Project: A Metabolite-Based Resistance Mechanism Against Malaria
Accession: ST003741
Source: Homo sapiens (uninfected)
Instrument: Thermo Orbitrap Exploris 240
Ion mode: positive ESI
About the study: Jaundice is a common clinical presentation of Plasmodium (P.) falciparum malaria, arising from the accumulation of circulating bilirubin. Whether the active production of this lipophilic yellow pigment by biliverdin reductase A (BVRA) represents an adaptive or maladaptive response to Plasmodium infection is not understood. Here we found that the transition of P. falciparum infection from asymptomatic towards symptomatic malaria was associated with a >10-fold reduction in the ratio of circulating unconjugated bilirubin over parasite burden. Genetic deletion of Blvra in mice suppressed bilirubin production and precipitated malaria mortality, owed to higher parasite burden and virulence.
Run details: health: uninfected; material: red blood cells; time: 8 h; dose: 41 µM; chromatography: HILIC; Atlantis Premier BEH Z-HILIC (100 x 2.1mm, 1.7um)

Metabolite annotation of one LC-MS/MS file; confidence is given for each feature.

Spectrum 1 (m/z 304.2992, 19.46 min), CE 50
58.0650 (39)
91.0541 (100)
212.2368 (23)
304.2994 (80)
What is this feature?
[M]+ of C21H38N: Benzododecinium, CCCCCCCCCCCC[N+](C)(C)Cc1ccccc1, or an isomer much like it. Class: Benzene and substituted derivatives.
Fragment ions: 304.2994: C21H38N+ (precursor); 212.2368: C14H30N+ loss of C7H8; 91.0541: C7H7+; 58.0650: C3H8N+
Candidates for C21H38N [M]+, with the chance of each: Benzododecinium, CCCCCCCCCCCC[N+](C)(C)Cc1ccccc1: 0.97; something else: 0.03

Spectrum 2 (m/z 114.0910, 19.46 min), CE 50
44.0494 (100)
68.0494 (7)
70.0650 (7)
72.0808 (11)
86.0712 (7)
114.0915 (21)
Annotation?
Ion formula C6H12NO+; adduct and structure open.
Fragment ions: 114.0915: C6H12NO+ (precursor); 72.0808: C4H10N+ loss of C2H2O; 70.0650: C4H8N+ loss of C2H4O; 68.0494: C4H6N+ loss of C2H6O; 44.0494: C2H6N+ loss of C4H6O

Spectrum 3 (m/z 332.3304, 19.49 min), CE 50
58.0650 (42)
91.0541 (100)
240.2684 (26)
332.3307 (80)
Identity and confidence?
[M]+ of C23H42N: Benzyl-dimethyl-tetradecylammonium, CCCCCCCCCCCCCC[N+](C)(C)Cc1ccccc1, or an isomer much like it. Class: Benzene and substituted derivatives.
Fragment ions: 332.3307: C23H42N+ (precursor); 240.2684: C16H34N+ loss of C7H8; 91.0541: C7H7+; 58.0650: C3H8N+
Candidates for C23H42N [M]+, with the chance of each: Benzyl-dimethyl-tetradecylammonium, CCCCCCCCCCCCCC[N+](C)(C)Cc1ccccc1: 0.97; something else: 0.03

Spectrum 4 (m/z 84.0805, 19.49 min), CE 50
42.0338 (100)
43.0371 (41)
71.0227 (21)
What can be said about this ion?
Ion formula C5H10N+; adduct and structure open. May be an in-source fragment.
Fragment ions: 42.0338: C2H4N+ loss of C3H6

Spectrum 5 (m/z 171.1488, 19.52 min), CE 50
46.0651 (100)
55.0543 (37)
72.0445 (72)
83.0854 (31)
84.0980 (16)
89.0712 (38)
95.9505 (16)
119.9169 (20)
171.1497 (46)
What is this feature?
Best structure, with high confidence: 3-Cyclohexyl-1,1-dimethylurea, CN(C)C(=O)NC1CCCCC1 (C9H18N2O, [M+H]+). Class: Organic carbonic acids and derivatives.
Fragment ions: 171.1497: C9H19N2O+ (precursor); 89.0712: C3H9N2O+ loss of C6H10; 83.0854: C6H11+ (piece *C1CCCCC1); 72.0445: C3H6NO+ loss of C6H13N; 55.0543: C4H7+ loss of C5H12N2O; 46.0651: C2H8N+ loss of C7H11NO
Candidates for C9H18N2O [M+H]+, with the chance of each: 3-Cyclohexyl-1,1-dimethylurea, CN(C)C(=O)NC1CCCCC1: 0.91; something else: 0.09

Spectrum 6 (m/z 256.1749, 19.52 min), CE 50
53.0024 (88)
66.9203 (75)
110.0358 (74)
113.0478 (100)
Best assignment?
Ion formula C10H26NO6+; adduct and structure open. This ion alone may not settle the call.
Fragment ions: 110.0358: C6H6O2+•; 53.0024: C3HO+

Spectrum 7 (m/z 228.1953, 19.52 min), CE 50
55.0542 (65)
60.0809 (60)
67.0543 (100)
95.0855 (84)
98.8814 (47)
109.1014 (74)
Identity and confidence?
Ion formula C13H26NO2+; adduct and structure open.
Fragment ions: 109.1014: C8H13+ loss of C5H13NO2; 95.0855: C7H11+ loss of C6H15NO2; 67.0543: C5H7+ loss of C8H19NO2; 60.0809: C3H10N+ loss of C10H16O2; 55.0542: C4H7+ loss of C9H19NO2

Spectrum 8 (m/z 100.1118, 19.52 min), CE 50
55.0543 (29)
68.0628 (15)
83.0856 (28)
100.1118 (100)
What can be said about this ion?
Ion formula C6H14N+; adduct and structure open.
Fragment ions: 100.1118: C6H14N+ (precursor); 83.0856: C6H11+ loss of NH3; 55.0543: C4H7+ loss of C2H7N

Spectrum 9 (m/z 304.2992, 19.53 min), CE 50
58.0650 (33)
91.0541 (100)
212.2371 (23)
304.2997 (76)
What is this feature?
[M]+ of C21H38N: Benzododecinium, CCCCCCCCCCCC[N+](C)(C)Cc1ccccc1, or an isomer much like it. Class: Benzene and substituted derivatives.
Fragment ions: 304.2997: C21H38N+ (precursor); 212.2371: C14H30N+ loss of C7H8; 91.0541: C7H7+; 58.0650: C3H8N+
Candidates for C21H38N [M]+, with the chance of each: Benzododecinium, CCCCCCCCCCCC[N+](C)(C)Cc1ccccc1: 0.97; something else: 0.03

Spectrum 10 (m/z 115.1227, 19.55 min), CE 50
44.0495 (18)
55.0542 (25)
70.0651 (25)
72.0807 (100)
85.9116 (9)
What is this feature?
Ion C6H15N2+, likely [M+H]+ of C6H14N2; structure open.
Fragment ions: 72.0807: C4H10N+ loss of C2H5N; 70.0651: C4H8N+ loss of C2H7N; 55.0542: C4H7+ loss of C2H8N2; 44.0495: C2H6N+ loss of C4H9N
Candidates for C6H14N2 [M+H]+, with the chance of each: 2,4,5-trimethylimidazolidine, CC1NC(C)C(C)N1: 0.05; 2-methyl-1,3-diazepane, CC1NCCCCN1: 0.04; N'-ethenylbutane-1,4-diamine, C=CNCCCCN: 0.04; 2-(aziridin-1-yl)-2-methylpropan-1-amine, CC(C)(CN)N1CC1: 0.03; something else: 0.84

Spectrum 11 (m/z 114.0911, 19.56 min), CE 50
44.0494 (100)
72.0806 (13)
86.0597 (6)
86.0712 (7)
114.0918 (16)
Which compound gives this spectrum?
Ion formula C6H12NO+; adduct and structure open.
Fragment ions: 114.0918: C6H12NO+ (precursor); 86.0597: C4H8NO+ loss of C2H4; 72.0806: C4H10N+ loss of C2H2O; 44.0494: C2H6N+ loss of C4H6O

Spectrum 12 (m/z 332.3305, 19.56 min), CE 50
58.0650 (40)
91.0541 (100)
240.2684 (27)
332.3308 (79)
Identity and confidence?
[M]+ of C23H42N: Benzyl-dimethyl-tetradecylammonium, CCCCCCCCCCCCCC[N+](C)(C)Cc1ccccc1, or an isomer much like it. Class: Benzene and substituted derivatives.
Fragment ions: 332.3308: C23H42N+ (precursor); 240.2684: C16H34N+ loss of C7H8; 91.0541: C7H7+; 58.0650: C3H8N+
Candidates for C23H42N [M]+, with the chance of each: Benzyl-dimethyl-tetradecylammonium, CCCCCCCCCCCCCC[N+](C)(C)Cc1ccccc1: 0.97; something else: 0.03

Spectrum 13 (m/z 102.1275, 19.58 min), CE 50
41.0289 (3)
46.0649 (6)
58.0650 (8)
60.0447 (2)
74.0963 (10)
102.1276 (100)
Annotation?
Ion formula C6H16N+; adduct and structure open. Class: Organonitrogen compounds.
Fragment ions: 102.1276: C6H16N+ (precursor); 74.0963: C4H12N+ loss of C2H4; 58.0650: C3H8N+ loss of C3H8; 46.0649: C2H8N+ loss of C4H8

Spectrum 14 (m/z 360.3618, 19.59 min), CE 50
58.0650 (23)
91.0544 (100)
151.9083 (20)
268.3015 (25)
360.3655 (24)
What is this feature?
[M]+ of C25H46N: Cetalkonium, CCCCCCCCCCCCCCCC[N+](C)(C)Cc1ccccc1, or an isomer much like it. Class: Benzene and substituted derivatives.
Fragment ions: 360.3655: C25H46N+ (precursor); 91.0544: C7H7+; 58.0650: C3H8N+
Candidates for C25H46N [M]+, with the chance of each: Cetalkonium, CCCCCCCCCCCCCCCC[N+](C)(C)Cc1ccccc1: 0.48; something else: 0.52

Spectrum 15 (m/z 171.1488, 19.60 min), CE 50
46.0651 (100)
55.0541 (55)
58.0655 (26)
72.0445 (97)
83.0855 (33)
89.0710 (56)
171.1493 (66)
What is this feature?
Best structure, with high confidence: 3-Cyclohexyl-1,1-dimethylurea, CN(C)C(=O)NC1CCCCC1 (C9H18N2O, [M+H]+). Class: Organic carbonic acids and derivatives.
Fragment ions: 171.1493: C9H19N2O+ (precursor); 89.0710: C3H9N2O+ loss of C6H10; 83.0855: C6H11+ (piece *C1CCCCC1); 72.0445: C3H6NO+ loss of C6H13N; 58.0655: C3H8N+ loss of C6H11NO; 55.0541: C4H7+ loss of C5H12N2O; 46.0651: C2H8N+ loss of C7H11NO
Candidates for C9H18N2O [M+H]+, with the chance of each: 3-Cyclohexyl-1,1-dimethylurea, CN(C)C(=O)NC1CCCCC1: 0.92; something else: 0.08

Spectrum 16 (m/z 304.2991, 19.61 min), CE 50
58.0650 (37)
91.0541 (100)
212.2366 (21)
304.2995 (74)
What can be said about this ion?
[M]+ of C21H38N: Benzododecinium, CCCCCCCCCCCC[N+](C)(C)Cc1ccccc1, or an isomer much like it. Class: Benzene and substituted derivatives.
Fragment ions: 304.2995: C21H38N+ (precursor); 212.2366: C14H30N+ loss of C7H8; 91.0541: C7H7+; 58.0650: C3H8N+
Candidates for C21H38N [M]+, with the chance of each: Benzododecinium, CCCCCCCCCCCC[N+](C)(C)Cc1ccccc1: 0.97; something else: 0.03

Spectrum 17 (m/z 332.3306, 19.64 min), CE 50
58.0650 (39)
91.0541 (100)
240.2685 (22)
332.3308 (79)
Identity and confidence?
Ion formula C23H42N+; adduct and structure open. Class: Benzene and substituted derivatives.
Fragment ions: 332.3308: C23H42N+ (precursor); 240.2685: C16H34N+ loss of C7H8; 91.0541: C7H7+; 58.0650: C3H8N+

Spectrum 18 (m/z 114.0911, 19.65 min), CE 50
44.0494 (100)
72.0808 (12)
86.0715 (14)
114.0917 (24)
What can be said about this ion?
Ion formula C6H12NO+; adduct and structure open.
Fragment ions: 114.0917: C6H12NO+ (precursor); 72.0808: C4H10N+ loss of C2H2O; 44.0494: C2H6N+ loss of C4H6O

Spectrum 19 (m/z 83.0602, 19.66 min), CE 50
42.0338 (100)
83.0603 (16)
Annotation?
Ion formula C4H7N2+; adduct and structure open.
Fragment ions: 83.0603: C4H7N2+ (precursor); 42.0338: C2H4N+ loss of C2H3N

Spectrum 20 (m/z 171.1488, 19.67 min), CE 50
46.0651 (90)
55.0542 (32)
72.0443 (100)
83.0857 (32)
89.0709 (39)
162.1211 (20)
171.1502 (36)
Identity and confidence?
Best structure, with high confidence: 3-Cyclohexyl-1,1-dimethylurea, CN(C)C(=O)NC1CCCCC1 (C9H18N2O, [M+H]+). Class: Organic carbonic acids and derivatives.
Fragment ions: 171.1502: C9H19N2O+ (precursor); 89.0709: C3H9N2O+ loss of C6H10; 83.0857: C6H11+ (piece *C1CCCCC1); 72.0443: C3H6NO+ loss of C6H13N; 55.0542: C4H7+ loss of C5H12N2O; 46.0651: C2H8N+ loss of C7H11NO
Candidates for C9H18N2O [M+H]+, with the chance of each: 3-Cyclohexyl-1,1-dimethylurea, CN(C)C(=O)NC1CCCCC1: 0.92; something else: 0.08
